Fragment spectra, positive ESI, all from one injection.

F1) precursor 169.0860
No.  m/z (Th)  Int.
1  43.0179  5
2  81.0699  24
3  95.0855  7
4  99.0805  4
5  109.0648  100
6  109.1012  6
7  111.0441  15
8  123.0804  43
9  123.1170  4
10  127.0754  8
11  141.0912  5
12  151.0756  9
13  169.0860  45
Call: Peaks explained: 151.0756 C9H11O2+, 127.0754 C7H11O2+, 123.0804 C8H11O+, 111.0441 C6H7O2+, 109.0648 C7H9O+, 81.0699 C6H9+. Ion C9H13O3+, likely [M+H]+ of C9H12O3; structure open. Estimated probability 0.83. Retention time: 292 s.
Candidates for C9H12O3 [M+H]+, with the chance of each: 3-methyl-2-(3-oxobutyl)-2H-furan-5-one, CC(=O)CCC1OC(=O)C=C1C (27%); 3,5-dimethyl-5-(2-oxopropyl)furan-2-one, CC(=O)CC1(C)C=C(C)C(=O)O1 (14%); CC(=O)CCC1=C(C)COC1=O (in silico) (5%); other (54%)

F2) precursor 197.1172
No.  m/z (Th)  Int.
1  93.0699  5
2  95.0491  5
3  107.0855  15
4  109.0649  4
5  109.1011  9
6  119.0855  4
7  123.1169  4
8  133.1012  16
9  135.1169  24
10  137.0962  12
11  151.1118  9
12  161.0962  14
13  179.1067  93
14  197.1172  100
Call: Fragments: 179.1067 C11H15O2+, 135.1169 C10H15+, 133.1012 C10H13+. C11H16O3, seen as [M+H]+. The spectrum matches Loliolide, CC1(C)CC(O)CC2(C)OC(=O)C=C12 (MSI level 2). Belongs to Organoheterocyclic compounds / Benzofurans. Retention time: 295 s.

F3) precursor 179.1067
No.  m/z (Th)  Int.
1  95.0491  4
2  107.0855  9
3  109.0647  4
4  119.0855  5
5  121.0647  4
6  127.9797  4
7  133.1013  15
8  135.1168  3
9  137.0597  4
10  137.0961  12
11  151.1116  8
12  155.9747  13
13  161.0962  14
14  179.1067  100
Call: The ion is C11H15O2+. Estimated probability 1.00. Retention time: 297 s.

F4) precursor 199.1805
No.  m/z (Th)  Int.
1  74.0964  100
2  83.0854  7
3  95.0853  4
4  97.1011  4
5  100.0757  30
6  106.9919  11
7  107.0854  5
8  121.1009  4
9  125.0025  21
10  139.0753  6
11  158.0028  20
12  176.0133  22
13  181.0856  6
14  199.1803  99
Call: Fragment formulas: 107.0854 C8H11+, 100.0757 C5H10NO+, 83.0854 C6H11+, 74.0964 C4H12N+. Ion C11H23N2O+, likely [M+H]+ of C11H22N2O; structure open. Class: Organic carbonic acids and derivatives. Estimated probability 0.96. Retention time: 298 s.
Candidates for C11H22N2O [M+H]+, with the chance of each: 3-cyclohexyl-1,1-diethylurea, CCN(CC)C(=O)NC1CCCCC1 (46%); other (54%)

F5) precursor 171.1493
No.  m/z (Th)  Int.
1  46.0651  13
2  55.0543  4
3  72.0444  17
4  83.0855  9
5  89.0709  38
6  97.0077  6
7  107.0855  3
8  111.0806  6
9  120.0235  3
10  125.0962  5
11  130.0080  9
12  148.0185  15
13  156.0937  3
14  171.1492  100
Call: Fragment formulas: 89.0709 C3H9N2O+, 83.0855 C6H11+, 72.0444 C3H6NO+, 46.0651 C2H8N+. Ion C9H19N2O+, likely [M+H]+ of C9H18N2O; structure open. Estimated probability 0.97. Retention time: 298 s.
Candidates for C9H18N2O [M+H]+, with the chance of each: 3-Cyclohexyl-1,1-dimethylurea, CN(C)C(=O)NC1CCCCC1 (44%); other (56%)

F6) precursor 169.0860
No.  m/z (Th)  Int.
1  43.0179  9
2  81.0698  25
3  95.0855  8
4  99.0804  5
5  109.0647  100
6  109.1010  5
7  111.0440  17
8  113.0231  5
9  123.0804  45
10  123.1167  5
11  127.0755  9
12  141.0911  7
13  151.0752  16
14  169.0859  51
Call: Fragments: 123.0804 C8H11O+, 111.0440 C6H7O2+, 109.0647 C7H9O+, 81.0698 C6H9+. Ion C9H13O3+, likely [M+H]+ of C9H12O3; structure open. Estimated probability 0.83. Retention time: 298 s.
Candidates for C9H12O3 [M+H]+, with the chance of each: 3-methyl-2-(3-oxobutyl)-2H-furan-5-one, CC(=O)CCC1OC(=O)C=C1C (27%); 3,5-dimethyl-5-(2-oxopropyl)furan-2-one, CC(=O)CC1(C)C=C(C)C(=O)O1 (14%); CC(=O)CCC1=C(C)COC1=O (in silico) (5%); other (54%)

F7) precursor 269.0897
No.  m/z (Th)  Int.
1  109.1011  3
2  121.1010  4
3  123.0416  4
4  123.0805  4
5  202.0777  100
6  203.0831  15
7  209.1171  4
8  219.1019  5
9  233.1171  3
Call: No confident match or formula. Retention time: 300 s.

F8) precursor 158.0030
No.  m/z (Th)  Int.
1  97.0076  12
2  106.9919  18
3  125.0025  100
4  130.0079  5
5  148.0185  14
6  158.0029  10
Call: No annotation. Retention time: 301 s.

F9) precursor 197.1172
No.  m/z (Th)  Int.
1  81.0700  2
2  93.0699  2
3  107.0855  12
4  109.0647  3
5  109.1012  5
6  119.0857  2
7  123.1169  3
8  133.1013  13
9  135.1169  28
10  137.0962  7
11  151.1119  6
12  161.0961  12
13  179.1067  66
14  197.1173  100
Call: Neutral losses: H2O (water) to 179.1067. [M+H]+ of Loliolide (C11H16O3); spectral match. CC1(C)CC(O)CC2(C)OC(=O)C=C12. (Organoheterocyclic compounds / Benzofurans). Retention time: 301 s.

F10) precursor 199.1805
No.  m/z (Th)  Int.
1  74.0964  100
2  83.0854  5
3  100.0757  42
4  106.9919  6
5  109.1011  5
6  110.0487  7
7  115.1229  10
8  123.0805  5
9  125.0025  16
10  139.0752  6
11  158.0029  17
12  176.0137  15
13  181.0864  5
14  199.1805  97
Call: Fragment formulas: 115.1229 C6H15N2+, 109.1011 C8H13+, 100.0757 C5H10NO+, 83.0854 C6H11+, 74.0964 C4H12N+. Ion C11H23N2O+, likely [M+H]+ of C11H22N2O; structure open. Class: Organic carbonic acids and derivatives. Estimated probability 0.96. Retention time: 304 s.
Candidates for C11H22N2O [M+H]+, with the chance of each: 3-cyclohexyl-1,1-diethylurea, CCN(CC)C(=O)NC1CCCCC1 (47%); other (53%)

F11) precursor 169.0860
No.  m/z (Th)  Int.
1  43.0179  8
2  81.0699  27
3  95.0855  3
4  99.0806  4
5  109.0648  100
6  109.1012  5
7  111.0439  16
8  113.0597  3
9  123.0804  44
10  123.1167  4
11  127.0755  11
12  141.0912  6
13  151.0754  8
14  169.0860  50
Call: Fragments: 151.0754 C9H11O2+, 127.0755 C7H11O2+, 123.0804 C8H11O+, 111.0439 C6H7O2+, 109.0648 C7H9O+, 81.0699 C6H9+. Level 3: related to the [M+H-H2O]+ ion of Vanylglycol, COc1cc(C(O)CO)ccc1O, with +H2 (+2.0157 Da). That gives C9H13O3+. The link is tentative. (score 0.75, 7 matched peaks). Retention time: 305 s.

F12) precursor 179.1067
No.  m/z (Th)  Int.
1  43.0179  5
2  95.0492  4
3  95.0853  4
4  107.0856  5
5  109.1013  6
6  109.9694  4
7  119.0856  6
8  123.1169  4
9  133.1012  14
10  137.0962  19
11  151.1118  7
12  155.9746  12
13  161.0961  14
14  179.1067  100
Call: Fragments: 137.0962 C9H13O+, 133.1012 C10H13+. The ion is C11H15O2+. Estimated probability 1.00. May be an in-source fragment of F9. Retention time: 305 s.

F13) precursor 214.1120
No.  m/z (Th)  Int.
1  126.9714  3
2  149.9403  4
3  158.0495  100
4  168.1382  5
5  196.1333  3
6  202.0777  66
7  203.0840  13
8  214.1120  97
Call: Unassigned. Retention time: 311 s.

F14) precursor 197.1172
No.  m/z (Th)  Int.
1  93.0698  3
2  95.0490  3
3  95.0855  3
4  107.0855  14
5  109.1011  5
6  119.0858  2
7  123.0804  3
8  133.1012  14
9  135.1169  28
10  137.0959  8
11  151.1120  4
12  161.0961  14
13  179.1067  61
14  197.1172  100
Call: Fragment formulas: 179.1067 C11H15O2+, 161.0961 C11H13O+, 135.1169 C10H15+, 107.0855 C8H11+. Level 2: Loliolide | C11H16O3 | [M+H]+ | CC1(C)CC(O)CC2(C)OC(=O)C=C12. Compound class: Organoheterocyclic compounds > Benzofurans. Retention time: 311 s.

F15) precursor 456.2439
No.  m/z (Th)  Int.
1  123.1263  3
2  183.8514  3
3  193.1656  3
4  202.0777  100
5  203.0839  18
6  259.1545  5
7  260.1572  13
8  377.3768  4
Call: No confident match or formula. Retention time: 312 s.

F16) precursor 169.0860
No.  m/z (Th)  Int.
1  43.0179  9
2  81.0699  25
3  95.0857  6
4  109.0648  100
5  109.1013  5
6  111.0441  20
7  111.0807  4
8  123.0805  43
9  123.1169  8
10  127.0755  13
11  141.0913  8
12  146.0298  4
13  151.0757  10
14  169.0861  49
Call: Assigned ions: 123.0805 C8H11O+, 111.0441 C6H7O2+, 109.0648 C7H9O+, 81.0699 C6H9+. The ion is C9H13O3+. Estimated probability 1.00. Retention time: 313 s.

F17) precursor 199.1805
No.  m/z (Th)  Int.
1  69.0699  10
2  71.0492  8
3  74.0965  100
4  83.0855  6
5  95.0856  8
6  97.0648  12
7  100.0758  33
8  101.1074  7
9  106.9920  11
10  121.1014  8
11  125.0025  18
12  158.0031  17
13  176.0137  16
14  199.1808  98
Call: Fragments: 100.0758 C5H10NO+, 97.0648 C6H9O+, 74.0965 C4H12N+, 69.0699 C5H9+. Ion C11H23N2O+, likely [M+H]+ of C11H22N2O; structure open. Class: Organic carbonic acids and derivatives. Estimated probability 0.95. Retention time: 314 s.
Candidates for C11H22N2O [M+H]+, with the chance of each: 3-cyclohexyl-1,1-diethylurea, CCN(CC)C(=O)NC1CCCCC1 (46%); other (54%)

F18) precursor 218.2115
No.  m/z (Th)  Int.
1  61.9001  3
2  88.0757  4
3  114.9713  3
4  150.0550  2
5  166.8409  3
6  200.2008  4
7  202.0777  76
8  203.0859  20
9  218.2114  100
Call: Not annotated. Retention time: 315 s.

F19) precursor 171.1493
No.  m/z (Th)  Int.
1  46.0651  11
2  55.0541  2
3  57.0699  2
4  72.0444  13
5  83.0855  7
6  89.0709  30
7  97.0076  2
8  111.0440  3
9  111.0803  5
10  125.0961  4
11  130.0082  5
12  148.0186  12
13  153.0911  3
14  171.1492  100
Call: Peaks explained: 125.0961 C8H13O+, 111.0803 C7H11O+, 89.0709 C3H9N2O+, 83.0855 C6H11+, 72.0444 C3H6NO+, 46.0651 C2H8N+. Ion C9H19N2O+, likely [M+H]+ of C9H18N2O; structure open. Estimated probability 0.97. Retention time: 316 s.
Candidates for C9H18N2O [M+H]+, with the chance of each: 3-Cyclohexyl-1,1-dimethylurea, CN(C)C(=O)NC1CCCCC1 (44%); other (56%)

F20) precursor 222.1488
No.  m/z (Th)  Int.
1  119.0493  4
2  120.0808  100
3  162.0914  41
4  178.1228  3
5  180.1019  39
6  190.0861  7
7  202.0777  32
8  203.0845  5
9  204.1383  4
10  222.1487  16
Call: Peaks explained: 162.0914 C10H12NO+, 120.0808 C8H10N+. The ion is C13H20NO2+. Class: Carboxylic acids and derivatives. Estimated probability 1.00. Retention time: 318 s.

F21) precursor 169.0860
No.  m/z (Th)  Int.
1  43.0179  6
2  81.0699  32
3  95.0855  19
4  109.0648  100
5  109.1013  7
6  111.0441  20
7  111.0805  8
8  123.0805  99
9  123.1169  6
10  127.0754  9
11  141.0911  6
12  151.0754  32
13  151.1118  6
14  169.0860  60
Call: Fragment formulas: 151.0754 C9H11O2+, 123.0805 C8H11O+, 111.0441 C6H7O2+, 109.0648 C7H9O+, 95.0855 C7H11+, 81.0699 C6H9+. The ion is C9H13O3+. Estimated probability 1.00. Retention time: 320 s.

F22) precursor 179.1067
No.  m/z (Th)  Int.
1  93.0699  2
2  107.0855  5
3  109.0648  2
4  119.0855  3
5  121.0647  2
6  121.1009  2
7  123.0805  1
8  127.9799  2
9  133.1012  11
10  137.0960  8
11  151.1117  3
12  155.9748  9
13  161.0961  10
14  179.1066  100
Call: Fragment formulas: 161.0961 C11H13O+, 137.0960 C9H13O+, 133.1012 C10H13+, 107.0855 C8H11+. The ion is C11H15O2+. Estimated probability 1.00. Retention time: 321 s.

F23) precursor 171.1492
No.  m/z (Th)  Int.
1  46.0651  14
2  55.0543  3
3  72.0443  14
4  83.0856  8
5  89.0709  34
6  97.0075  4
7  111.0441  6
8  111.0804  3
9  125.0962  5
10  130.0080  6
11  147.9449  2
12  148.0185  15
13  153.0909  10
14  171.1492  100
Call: Main product ions: 89.0709 C3H9N2O+, 72.0443 C3H6NO+, 46.0651 C2H8N+. Ion C9H19N2O+, likely [M+H]+ of C9H18N2O; structure open. Estimated probability 0.97. Retention time: 322 s.
Candidates for C9H18N2O [M+H]+, with the chance of each: 3-Cyclohexyl-1,1-dimethylurea, CN(C)C(=O)NC1CCCCC1 (44%); other (56%)

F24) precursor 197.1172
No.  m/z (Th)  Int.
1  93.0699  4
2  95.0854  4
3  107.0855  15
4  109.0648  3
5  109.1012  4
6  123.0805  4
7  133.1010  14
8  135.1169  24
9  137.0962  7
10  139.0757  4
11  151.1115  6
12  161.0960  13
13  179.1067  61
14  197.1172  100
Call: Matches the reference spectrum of Loliolide. Formula C11H16O3, ion [M+H]+, structure C1(=O)C=C2C(C)(C)CC(O)CC2(C)O1. Compound class: Benzofurans. Retention time: 323 s.

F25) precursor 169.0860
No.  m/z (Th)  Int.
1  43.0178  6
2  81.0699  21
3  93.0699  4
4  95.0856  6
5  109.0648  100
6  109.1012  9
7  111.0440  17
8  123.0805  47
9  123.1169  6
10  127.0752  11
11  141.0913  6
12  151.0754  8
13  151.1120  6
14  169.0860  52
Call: Main product ions: 123.0805 C8H11O+, 109.0648 C7H9O+. Ion C9H13O3+, likely [M+H]+ of C9H12O3; structure open. Estimated probability 0.82. Retention time: 326 s.
Candidates for C9H12O3 [M+H]+, with the chance of each: 3-methyl-2-(3-oxobutyl)-2H-furan-5-one, CC(=O)CCC1OC(=O)C=C1C (27%); 3,5-dimethyl-5-(2-oxopropyl)furan-2-one, CC(=O)CC1(C)C=C(C)C(=O)O1 (14%); CC(=O)CCC1=C(C)COC1=O (in silico) (5%); other (54%)

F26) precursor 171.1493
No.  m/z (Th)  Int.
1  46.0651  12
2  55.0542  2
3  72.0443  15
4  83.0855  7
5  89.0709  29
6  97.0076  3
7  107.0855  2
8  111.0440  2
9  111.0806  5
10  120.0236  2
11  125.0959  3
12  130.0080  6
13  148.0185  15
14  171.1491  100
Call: Fragments: 125.0959 C8H13O+, 111.0806 C7H11O+, 89.0709 C3H9N2O+, 83.0855 C6H11+, 72.0443 C3H6NO+, 46.0651 C2H8N+. Ion C9H19N2O+, likely [M+H]+ of C9H18N2O; structure open. Estimated probability 0.97. Retention time: 328 s.
Candidates for C9H18N2O [M+H]+, with the chance of each: 3-Cyclohexyl-1,1-dimethylurea, CN(C)C(=O)NC1CCCCC1 (44%); other (56%)

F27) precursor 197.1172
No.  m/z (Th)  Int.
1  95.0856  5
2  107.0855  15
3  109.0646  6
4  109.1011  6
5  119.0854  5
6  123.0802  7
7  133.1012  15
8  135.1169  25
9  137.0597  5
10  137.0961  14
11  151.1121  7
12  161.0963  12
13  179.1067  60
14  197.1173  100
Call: Fragments: 179.1067 C11H15O2+, 161.0963 C11H13O+, 137.0961 C9H13O+, 135.1169 C10H15+, 133.1012 C10H13+, 107.0855 C8H11+. Level 2: Loliolide | C11H16O3 | [M+H]+ | CC1(C)CC(O)CC2(C)OC(=O)C=C12. Class: Organoheterocyclic compounds / Benzofurans. Retention time: 329 s.

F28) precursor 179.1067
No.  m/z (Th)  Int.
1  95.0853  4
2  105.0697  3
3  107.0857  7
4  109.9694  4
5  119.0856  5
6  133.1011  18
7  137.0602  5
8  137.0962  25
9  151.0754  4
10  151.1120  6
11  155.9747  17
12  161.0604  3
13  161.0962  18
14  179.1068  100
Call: Peaks explained: 161.0962 C11H13O+, 137.0962 C9H13O+. The ion is C11H15O2+. Estimated probability 1.00. Retention time: 330 s.

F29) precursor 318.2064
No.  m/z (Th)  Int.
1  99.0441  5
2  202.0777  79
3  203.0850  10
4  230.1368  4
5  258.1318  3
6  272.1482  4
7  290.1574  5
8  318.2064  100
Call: Unknown. Retention time: 331 s.

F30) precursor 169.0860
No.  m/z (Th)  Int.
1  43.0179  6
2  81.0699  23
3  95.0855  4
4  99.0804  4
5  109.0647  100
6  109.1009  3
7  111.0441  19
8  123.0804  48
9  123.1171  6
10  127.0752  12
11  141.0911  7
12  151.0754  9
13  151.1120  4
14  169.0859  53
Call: Fragment formulas: 123.0804 C8H11O+, 109.0647 C7H9O+. Ion C9H13O3+, likely [M+H]+ of C9H12O3; structure open. Estimated probability 0.83. Retention time: 332 s.
Candidates for C9H12O3 [M+H]+, with the chance of each: 3-methyl-2-(3-oxobutyl)-2H-furan-5-one, CC(=O)CCC1OC(=O)C=C1C (27%); 3,5-dimethyl-5-(2-oxopropyl)furan-2-one, CC(=O)CC1(C)C=C(C)C(=O)O1 (14%); CC(=O)CCC1=C(C)COC1=O (in silico) (5%); other (54%)

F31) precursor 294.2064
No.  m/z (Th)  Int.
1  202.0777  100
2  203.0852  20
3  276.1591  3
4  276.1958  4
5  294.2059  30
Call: No confident match or formula. Retention time: 333 s.

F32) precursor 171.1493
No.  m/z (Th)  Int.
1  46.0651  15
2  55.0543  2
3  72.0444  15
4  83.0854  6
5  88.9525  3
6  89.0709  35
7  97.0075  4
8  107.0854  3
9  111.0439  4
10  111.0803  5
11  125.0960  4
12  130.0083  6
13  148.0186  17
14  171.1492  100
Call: Main product ions: 125.0960 C8H13O+, 111.0803 C7H11O+, 89.0709 C3H9N2O+, 83.0854 C6H11+, 72.0444 C3H6NO+, 46.0651 C2H8N+. Ion C9H19N2O+, likely [M+H]+ of C9H18N2O; structure open. Estimated probability 0.97. Retention time: 334 s.
Candidates for C9H18N2O [M+H]+, with the chance of each: 3-Cyclohexyl-1,1-dimethylurea, CN(C)C(=O)NC1CCCCC1 (44%); other (56%)

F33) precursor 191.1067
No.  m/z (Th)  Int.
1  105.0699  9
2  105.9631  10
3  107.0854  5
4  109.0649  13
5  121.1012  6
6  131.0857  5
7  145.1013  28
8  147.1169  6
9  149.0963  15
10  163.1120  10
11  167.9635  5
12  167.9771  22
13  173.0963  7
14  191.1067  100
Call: Peaks explained: 173.0963 C12H13O+, 163.1120 C11H15O+, 149.0963 C10H13O+, 145.1013 C11H13+, 109.0649 C7H9O+, 105.0699 C8H9+. The ion is C12H15O2+. Estimated probability 0.99. Retention time: 334 s.

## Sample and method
Listed for the study as a whole: Synechococcus, environmental samples
Instrument: Orbitrap Exploris 480
Material: algal extract only
Method: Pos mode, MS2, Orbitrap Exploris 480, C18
Study: DOM Interlab Ring Trial LCMS - Lab 26
